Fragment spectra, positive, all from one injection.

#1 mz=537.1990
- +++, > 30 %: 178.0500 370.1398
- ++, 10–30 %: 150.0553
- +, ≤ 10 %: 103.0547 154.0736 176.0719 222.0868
Not annotated. tR 3.7 min.

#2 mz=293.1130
- +++, > 30 %: 166.0501 [C8H8NO3+] 293.1129 [C14H17N2O5+ precursor]
- ++, 10–30 %: 101.0598 [C5H9O2+]
- +, ≤ 10 %: 83.0493 [C5H7O+] 100.0758 110.0602 138.0551 [C7H8NO2+] 193.0608 249.1232
Precursor ion composition C14H17N2O5+; no structure assigned. tR 3.8 min.

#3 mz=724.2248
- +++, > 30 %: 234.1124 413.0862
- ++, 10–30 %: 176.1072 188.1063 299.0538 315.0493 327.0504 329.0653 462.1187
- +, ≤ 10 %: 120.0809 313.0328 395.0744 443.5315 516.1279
No confident match or formula. tR 3.8 min.

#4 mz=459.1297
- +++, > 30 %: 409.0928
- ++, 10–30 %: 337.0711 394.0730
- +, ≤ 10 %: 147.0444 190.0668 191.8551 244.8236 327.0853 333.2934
Not annotated. tR 4.4 min.

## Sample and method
Organism or sample type: Zea mays, Bacillus subtilis
MS platform: Q-Exactive
Preparation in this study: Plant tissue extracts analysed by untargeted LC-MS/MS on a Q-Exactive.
Sample: material: sprout; time: time point T4
Study: Corn Time Laps II
MassIVE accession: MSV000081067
